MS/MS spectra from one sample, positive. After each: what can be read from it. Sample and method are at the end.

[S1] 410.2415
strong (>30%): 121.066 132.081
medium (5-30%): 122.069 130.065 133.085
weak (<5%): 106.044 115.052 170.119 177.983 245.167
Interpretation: C24H32N3O3+; most likely C24H31N3O3 as [M+H]+. No structure assigned. Likely class: Carboxylic acids and derivatives. It comes off at 3.7 min.
Ranked candidates for C24H31N3O3 [M+H]+: COc1ccc(CNC(=O)C(CC(C)C)NC(=O)C2Cc3ccccc3CN2)cc1 (7%) | CCC(C)C(NC(=O)C1Cc2ccccc2CN1)C(=O)NCc1ccc(OC)cc1 (3%) | other (90%)

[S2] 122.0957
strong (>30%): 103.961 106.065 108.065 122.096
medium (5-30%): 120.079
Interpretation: C8H12N+; most likely C8H11N as [M+H]+. No structure assigned. It comes off at 7.8 min.
Ranked candidates for C8H11N [M+H]+: N,N-Dimethylaniline, CN(C)c1ccccc1 (43%) | 2-Ethylaniline, CCc1ccccc1N (14%) | 5-Ethyl-2-methylpyridine, CCc1ccc(C)nc1 (11%) | other (32%)

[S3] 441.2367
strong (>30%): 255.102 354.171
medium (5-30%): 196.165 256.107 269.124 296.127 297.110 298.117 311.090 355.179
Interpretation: C25H32N2O5, [M+H]+: Cc1oc2c(C)c3oc(=O)c(CCC(=O)NCCCN4CCOCC4)c(C)c3cc2c1C or an isomer (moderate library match). Belongs to Phenylpropanoids and polyketides / Coumarins and derivatives. It comes off at 4.3 min.

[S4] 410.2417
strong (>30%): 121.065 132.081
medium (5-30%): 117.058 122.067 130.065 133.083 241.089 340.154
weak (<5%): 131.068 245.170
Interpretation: C24H32N3O3+; most likely C24H31N3O3 as [M+H]+. No structure assigned. Likely class: Carboxylic acids and derivatives. It comes off at 3.9 min.
Ranked candidates for C24H31N3O3 [M+H]+: COc1ccc(CNC(=O)C(CC(C)C)NC(=O)C2Cc3ccccc3CN2)cc1 (7%) | CCC(C)C(NC(=O)C1Cc2ccccc2CN1)C(=O)NCc1ccc(OC)cc1 (3%) | other (90%)

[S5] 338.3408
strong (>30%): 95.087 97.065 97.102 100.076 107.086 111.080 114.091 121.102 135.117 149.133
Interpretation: Ion formula C22H44NO+; adduct and structure open. Likely class: Fatty Acyls. It comes off at 8.3 min.

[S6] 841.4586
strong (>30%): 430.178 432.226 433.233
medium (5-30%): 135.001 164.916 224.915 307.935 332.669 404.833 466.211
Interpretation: C48H62N6NaO6+; most likely C24H31N3O3 as [2M+Na]+. No structure assigned. Likely class: Carboxylic acids and derivatives. This ion alone may not settle the call. It comes off at 3.9 min.

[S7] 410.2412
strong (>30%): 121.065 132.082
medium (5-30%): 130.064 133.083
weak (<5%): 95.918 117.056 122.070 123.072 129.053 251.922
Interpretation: C24H32N3O3+; most likely C24H31N3O3 as [M+H]+. No structure assigned. Likely class: Carboxylic acids and derivatives. It comes off at 3.7 min.
Ranked candidates for C24H31N3O3 [M+H]+: COc1ccc(CNC(=O)C(CC(C)C)NC(=O)C2Cc3ccccc3CN2)cc1 (7%) | CCC(C)C(NC(=O)C1Cc2ccccc2CN1)C(=O)NCc1ccc(OC)cc1 (3%) | other (90%)

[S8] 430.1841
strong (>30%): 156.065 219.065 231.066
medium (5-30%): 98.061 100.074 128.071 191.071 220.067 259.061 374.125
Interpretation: Level 3: C23H27NO7 | [M+H]+ | Cc1c(C)c2c(OCC(=O)N3CCCC3C(=O)O)cc3c(c2oc1=O)CCC(C)(C)O3 or isomer. Compound class: Phenylpropanoids and polyketides / Coumarins and derivatives. It comes off at 4.8 min.

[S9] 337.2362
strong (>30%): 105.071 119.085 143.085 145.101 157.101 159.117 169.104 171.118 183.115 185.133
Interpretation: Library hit: C1CC=C(CO)CC2C(=O)CC(C)C(C)(CCC(=CCO)CO)C12; C20H32O4; [M+H]+. A positional isomer or stereoisomer could give the same spectrum. Compound class: Lipids and lipid-like molecules > Fatty Acyls. It comes off at 4.0 min.

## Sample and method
MS platform: maXis
Study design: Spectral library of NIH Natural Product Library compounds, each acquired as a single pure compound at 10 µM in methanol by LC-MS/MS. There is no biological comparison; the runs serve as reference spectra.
Material: natural product library compound MLS001157935
Method: Bruker maXis qTOF, positive ESI, C18 reversed phase LC-MS/MS
Run type: standard
Project: NIH Natural Products Library
MassIVE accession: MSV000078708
